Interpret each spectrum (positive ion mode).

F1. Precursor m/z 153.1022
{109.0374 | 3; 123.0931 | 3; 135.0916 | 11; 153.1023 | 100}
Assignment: Likely formula C8H12N2O ([M+H]+, ion C8H13N2O+). It comes off at 1.7 min.
Fragment ions: m/z 153.1023 C8H13N2O+ (precursor); m/z 135.0916 C8H11N2+ loss of H2O; m/z 123.0931 C7H11N2+ loss of CH2O
Structure candidates for C8H12N2O [M+H]+, most likely first: CCc1ncc(CO)nc1C (in silico), p=11%; (4-amino-2,6-dimethyl-3-pyridinyl)methanol, Cc1cc(N)c(CO)c(C)n1, p=6%; CCc1nc(CO)cnc1C (in silico), p=3%; not listed, p=80%

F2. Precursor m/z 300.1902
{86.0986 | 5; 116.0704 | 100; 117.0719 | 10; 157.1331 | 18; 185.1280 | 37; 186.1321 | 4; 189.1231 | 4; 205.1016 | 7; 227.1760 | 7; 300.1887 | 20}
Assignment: Likely formula C14H25N3O4 ([M+H]+, ion C14H26N3O4+). It comes off at 2.0 min.
Fragment ions: m/z 300.1887 C14H26N3O4+ (precursor); m/z 227.1760 C12H23N2O2+ loss of C2H3NO2; m/z 189.1231 C8H17N2O3+ loss of C6H9NO; m/z 185.1280 C9H17N2O2+ loss of C5H9NO2; m/z 157.1331 C8H17N2O+ loss of C6H9NO3; m/z 116.0704 C5H10NO2+ loss of C9H16N2O2
Structure candidates for C14H25N3O4 [M+H]+, most likely first: Leu-Ala-Pro, CC(C)CC(N)C(=O)NC(C)C(=O)N1CCCC1C(=O)O, p=6%; Ala-Ile-Pro, CCC(C)C(NC(=O)C(C)N)C(=O)N1CCCC1C(=O)O, p=4%; Ile-Ala-Pro, CCC(C)C(N)C(=O)NC(C)C(=O)N1CCCC1C(=O)O, p=3%; not listed, p=87%

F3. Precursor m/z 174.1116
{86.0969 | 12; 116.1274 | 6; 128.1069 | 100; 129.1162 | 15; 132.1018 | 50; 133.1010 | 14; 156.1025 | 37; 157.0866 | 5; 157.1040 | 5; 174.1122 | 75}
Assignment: Formula C8H15NO3, ion [M+H]+. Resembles N-acetyl-l-leucine (CC(=O)NC(CC(C)C)C(=O)O) but not peak for peak; possibly an isomer. It comes off at 2.5 min.
Fragment ions: m/z 174.1122 C8H16NO3+ (precursor); m/z 156.1025 C8H14NO2+ loss of H2O; m/z 132.1018 C6H14NO2+ loss of C2H2O; m/z 128.1069 C7H14NO+ loss of CH2O2; m/z 86.0969 C5H12N+ loss of C3H4O3

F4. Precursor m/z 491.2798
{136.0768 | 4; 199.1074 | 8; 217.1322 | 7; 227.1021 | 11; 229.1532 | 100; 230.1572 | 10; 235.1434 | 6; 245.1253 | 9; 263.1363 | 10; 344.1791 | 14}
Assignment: Likely formula C25H38N4O6 ([M+H]+, ion C25H39N4O6+). Likely class: Carboxylic acids and derivatives. It comes off at 2.7 min.
Fragment ions: m/z 235.1434 C13H19N2O2+; m/z 229.1532 C11H21N2O3+; m/z 227.1021 C10H15N2O4+; m/z 217.1322 C13H17N2O+; m/z 199.1074 C9H15N2O3+
Structure candidates for C25H38N4O6 [M+H]+, most likely first: tyrosyl-l-valyl-l-prolyl-l-leucine, CC(C)CC(NC(=O)C1CCCN1C(=O)C(NC(=O)C(N)Cc1ccc(O)cc1)C(C)C)C(=O)O, p=46%; CCC(C)C(NC(=O)C1CCCN1C(=O)C(NC(=O)C(N)Cc1ccc(O)cc1)C(C)C)C(=O)O (in silico), p=9%; not listed, p=45%

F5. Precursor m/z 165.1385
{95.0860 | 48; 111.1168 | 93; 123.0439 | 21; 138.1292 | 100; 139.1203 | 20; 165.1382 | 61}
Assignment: Likely formula C10H16N2 ([M+H]+, ion C10H17N2+). It comes off at 4.3 min.
Fragment ions: m/z 165.1382 C10H17N2+ (precursor); m/z 138.1292 C9H16N+ loss of HCN; m/z 111.1168 C8H15+ loss of C2H2N2; m/z 95.0860 C7H11+ loss of C3H6N2
Structure candidates for C10H16N2 [M+H]+, most likely first: 2,5-diisocyano-2,5-dimethylhexane, [C-]#[N+]C(C)(C)CCC(C)(C)[N+]#[C-], p=28%; 2,5-diisocyano-2,4-dimethylhexane, [C-]#[N+]C(C)C(C)CC(C)(C)[N+]#[C-], p=7%; not listed, p=65%

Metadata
Organism: Staphylococcus cohnii
MS platform: maXis
Sample: medium: Tryptic Soy Broth; material: bacterial culture supernatant extract; setting: healthy human skin isolate; extract: methanol
Dataset: Staphylococcus healthy skin isolates
